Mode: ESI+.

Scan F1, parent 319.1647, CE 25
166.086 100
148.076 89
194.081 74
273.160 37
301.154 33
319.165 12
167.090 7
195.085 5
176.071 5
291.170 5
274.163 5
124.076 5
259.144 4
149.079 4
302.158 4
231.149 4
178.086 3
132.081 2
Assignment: Likely formula C17H22N2O4 ([M+H]+, ion C17H23N2O4+). Retention time: 14.4 min.
Peaks: 124.076: C7H10NO+ loss of C10H13NO3; 148.076: C9H10NO+ loss of C8H13NO3; 166.086: C9H12NO2+ loss of C8H11NO2; 176.071: C10H10NO2+ loss of C7H13NO2; 194.081: C10H12NO3+ loss of C7H11NO; 259.144: C15H19N2O2+ loss of C2H4O2; 273.160: C16H21N2O2+ loss of CH2O2; 291.170: C16H23N2O3+ loss of CO; 301.154: C17H21N2O3+ loss of H2O; 319.165: precursor

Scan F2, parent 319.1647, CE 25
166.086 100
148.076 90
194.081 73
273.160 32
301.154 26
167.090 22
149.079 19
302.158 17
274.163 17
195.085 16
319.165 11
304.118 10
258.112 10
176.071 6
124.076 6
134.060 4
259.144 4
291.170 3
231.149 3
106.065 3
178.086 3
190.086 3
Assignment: Likely formula C17H22N2O4 ([M+H]+, ion C17H23N2O4+). Retention time: 14.4 min.
Peaks: 124.076: C7H10NO+ loss of C10H13NO3; 148.076: C9H10NO+ loss of C8H13NO3; 166.086: C9H12NO2+ loss of C8H11NO2; 176.071: C10H10NO2+ loss of C7H13NO2; 194.081: C10H12NO3+ loss of C7H11NO; 258.112: C15H16NO3+ loss of C2H7NO; 273.160: C16H21N2O2+ loss of CH2O2; 301.154: C17H21N2O3+ loss of H2O; 319.165: precursor

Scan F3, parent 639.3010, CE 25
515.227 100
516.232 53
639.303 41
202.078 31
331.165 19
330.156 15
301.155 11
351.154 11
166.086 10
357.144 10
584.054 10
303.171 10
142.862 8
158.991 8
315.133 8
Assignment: Unknown. Retention time: 14.5 min.

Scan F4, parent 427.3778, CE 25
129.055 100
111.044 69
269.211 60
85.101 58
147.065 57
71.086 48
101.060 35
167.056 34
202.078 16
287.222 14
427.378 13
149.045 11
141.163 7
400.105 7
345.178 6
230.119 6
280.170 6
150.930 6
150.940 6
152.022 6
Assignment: Likely formula C26H50O4 ([M+H]+, ion C26H51O4+). Likely class: Fatty Acyls. Retention time: 14.5 min.
Structure candidates for C26H50O4 [M+H]+, most likely first: bis(8-methylnonyl) hexanedioate, CC(C)CCCCCCCOC(=O)CCCCC(=O)OCCCCCCCC(C)C, p=0.21; didecyl hexanedioate, CCCCCCCCCCOC(=O)CCCCC(=O)OCCCCCCCCCC, p=0.05; CC(C)CCCC(C)CCOC(=O)CCCCC(=O)OCCC(C)CCCC(C)C (in silico), p=0.04; bis(5-methyl-2-propan-2-ylhexyl) hexanedioate, CC(C)CCC(COC(=O)CCCCC(=O)OCC(CCC(C)C)C(C)C)C(C)C, p=0.04; bis(2-ethyloctyl) hexanedioate, CCCCCCC(CC)COC(=O)CCCCC(=O)OCC(CC)CCCCCC, p=0.04; not listed, p=0.62
Peaks: 71.086: C5H11+; 85.101: C6H13+; 101.060: C5H9O2+; 111.044: C6H7O2+; 129.055: C6H9O3+; 141.163: C10H21+; 147.065: C6H11O4+; 269.211: C16H29O3+ loss of C10H22O; 287.222: C16H31O4+ loss of C10H20; 427.378: precursor

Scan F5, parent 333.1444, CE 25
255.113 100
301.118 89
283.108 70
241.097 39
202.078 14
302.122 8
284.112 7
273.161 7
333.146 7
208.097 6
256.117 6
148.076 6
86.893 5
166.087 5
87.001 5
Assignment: Likely formula C17H20N2O5 ([M+H]+, ion C17H21N2O5+). Retention time: 14.6 min.
Peaks: 148.076: C9H10NO+ loss of C8H11NO4; 166.087: C9H12NO2+ loss of C8H9NO3; 208.097: C11H14NO3+ loss of C6H7NO2; 241.097: C14H13N2O2+ loss of C3H8O3; 255.113: C15H15N2O2+ loss of C2H6O3; 283.108: C16H15N2O3+ loss of CH6O2; 301.118: C16H17N2O4+ loss of CH4O; 333.146: precursor

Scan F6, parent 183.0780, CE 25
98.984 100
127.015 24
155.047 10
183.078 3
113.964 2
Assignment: Triethyl phosphate, CCOP(=O)(OCC)OCC; C6H15O4P, [M+H]+. No standard was run. Retention time: 14.6 min.
Structure candidates for C6H15O4P [M+H]+, most likely first: Triethyl phosphate, CCOP(=O)(OCC)OCC, p=0.98; not listed, p=0.02
Peaks: 98.984: H4O4P+ loss of C6H12; 127.015: C2H8O4P+ loss of C4H8; 155.047: C4H12O4P+ loss of C2H4; 183.078: precursor

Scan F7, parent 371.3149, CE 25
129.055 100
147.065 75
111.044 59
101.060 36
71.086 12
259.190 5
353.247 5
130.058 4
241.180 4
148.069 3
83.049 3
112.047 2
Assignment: [M+H]+, C22H42O4, CCCCC(CC)COC(=O)CCCCC(=O)OCC(CC)CCCC, Di(2-ethylhexyl) adipate [level 2]. Retention time: 14.7 min.
Peaks: 71.086: C5H11+; 83.049: C5H7O+; 101.060: C5H9O2+; 111.044: C6H7O2+; 129.055: C6H9O3+; 147.065: C6H11O4+; 241.180: C14H25O3+ (piece *C(=O)CCCCC(=O)OCC(CC)CCCC); 259.190: C14H27O4+ (piece *OC(=O)CCCCC(=O)OCC(CC)CCCC)

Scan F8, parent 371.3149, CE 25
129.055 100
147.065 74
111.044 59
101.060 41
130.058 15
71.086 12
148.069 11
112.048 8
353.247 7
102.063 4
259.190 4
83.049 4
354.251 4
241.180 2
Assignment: Tentative: Di(2-ethylhexyl) adipate (C22H42O4, [M+H]+), CCCCC(CC)COC(=O)CCCCC(=O)OCC(CC)CCCC, or a close isomer. Compound class: Lipids and lipid-like molecules > Fatty Acyls. Retention time: 14.7 min.
Peaks: 71.086: C5H11+; 83.049: C5H7O+; 101.060: C5H9O2+; 111.044: C6H7O2+; 129.055: C6H9O3+; 147.065: C6H11O4+; 241.180: C14H25O3+ loss of C8H18O; 259.190: C14H27O4+ loss of C8H16

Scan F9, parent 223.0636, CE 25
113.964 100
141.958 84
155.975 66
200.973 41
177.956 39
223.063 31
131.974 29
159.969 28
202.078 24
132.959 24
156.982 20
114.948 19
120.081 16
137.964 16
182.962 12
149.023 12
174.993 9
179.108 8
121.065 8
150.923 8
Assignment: No annotation. Retention time: 14.7 min.

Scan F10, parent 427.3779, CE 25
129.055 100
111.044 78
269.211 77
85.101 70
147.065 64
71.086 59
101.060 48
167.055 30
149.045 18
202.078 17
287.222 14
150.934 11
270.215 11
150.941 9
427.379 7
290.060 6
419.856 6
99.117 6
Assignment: Likely formula C26H50O4 ([M+H]+, ion C26H51O4+). Likely class: Fatty Acyls. Retention time: 14.8 min.
Structure candidates for C26H50O4 [M+H]+, most likely first: bis(8-methylnonyl) hexanedioate, CC(C)CCCCCCCOC(=O)CCCCC(=O)OCCCCCCCC(C)C, p=0.21; didecyl hexanedioate, CCCCCCCCCCOC(=O)CCCCC(=O)OCCCCCCCCCC, p=0.05; CC(C)CCCC(C)CCOC(=O)CCCCC(=O)OCCC(C)CCCC(C)C (in silico), p=0.04; bis(5-methyl-2-propan-2-ylhexyl) hexanedioate, CC(C)CCC(COC(=O)CCCCC(=O)OCC(CCC(C)C)C(C)C)C(C)C, p=0.04; bis(2-ethyloctyl) hexanedioate, CCCCCCC(CC)COC(=O)CCCCC(=O)OCC(CC)CCCCCC, p=0.04; not listed, p=0.62
Peaks: 71.086: C5H11+; 85.101: C6H13+; 99.117: C7H15+; 101.060: C5H9O2+; 111.044: C6H7O2+; 129.055: C6H9O3+; 147.065: C6H11O4+; 269.211: C16H29O3+ loss of C10H22O; 287.222: C16H31O4+ loss of C10H20; 427.379: precursor

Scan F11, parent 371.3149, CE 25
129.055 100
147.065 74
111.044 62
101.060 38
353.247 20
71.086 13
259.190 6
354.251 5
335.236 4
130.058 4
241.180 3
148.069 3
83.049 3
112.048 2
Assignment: Tentative: Di(2-ethylhexyl) adipate (C22H42O4, [M+H]+), CCCCC(CC)COC(=O)CCCCC(=O)OCC(CC)CCCC, or a close isomer. (Lipids and lipid-like molecules > Fatty Acyls). Retention time: 14.8 min.
Peaks: 71.086: C5H11+; 83.049: C5H7O+; 101.060: C5H9O2+; 111.044: C6H7O2+; 129.055: C6H9O3+; 147.065: C6H11O4+; 241.180: C14H25O3+ loss of C8H18O; 259.190: C14H27O4+ loss of C8H16

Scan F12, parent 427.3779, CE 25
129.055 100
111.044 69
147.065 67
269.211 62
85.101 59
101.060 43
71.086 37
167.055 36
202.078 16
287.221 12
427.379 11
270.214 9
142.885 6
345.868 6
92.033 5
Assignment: Likely formula C26H50O4 ([M+H]+, ion C26H51O4+). Likely class: Fatty Acyls. Retention time: 14.9 min.
Structure candidates for C26H50O4 [M+H]+, most likely first: bis(8-methylnonyl) hexanedioate, CC(C)CCCCCCCOC(=O)CCCCC(=O)OCCCCCCCC(C)C, p=0.21; didecyl hexanedioate, CCCCCCCCCCOC(=O)CCCCC(=O)OCCCCCCCCCC, p=0.05; CC(C)CCCC(C)CCOC(=O)CCCCC(=O)OCCC(C)CCCC(C)C (in silico), p=0.04; bis(5-methyl-2-propan-2-ylhexyl) hexanedioate, CC(C)CCC(COC(=O)CCCCC(=O)OCC(CCC(C)C)C(C)C)C(C)C, p=0.04; bis(2-ethyloctyl) hexanedioate, CCCCCCC(CC)COC(=O)CCCCC(=O)OCC(CC)CCCCCC, p=0.04; not listed, p=0.62
Peaks: 71.086: C5H11+; 85.101: C6H13+; 101.060: C5H9O2+; 111.044: C6H7O2+; 129.055: C6H9O3+; 147.065: C6H11O4+; 269.211: C16H29O3+ loss of C10H22O; 287.221: C16H31O4+ loss of C10H20; 427.379: precursor

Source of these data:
Species: Homo sapiens
MS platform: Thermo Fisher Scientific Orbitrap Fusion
Run details: material: infant stool; clinical group: maternal vitamin D sufficient (25-D >45 ng/mL); extract: methanol; vitamin d status: High; sample source: Infant Stool MS Ionization; chromatography: Reversed phase; Phenomenex Luna C18 (100 mm x 1 mm, 3-micron, 100 angstrom Pore)
Project: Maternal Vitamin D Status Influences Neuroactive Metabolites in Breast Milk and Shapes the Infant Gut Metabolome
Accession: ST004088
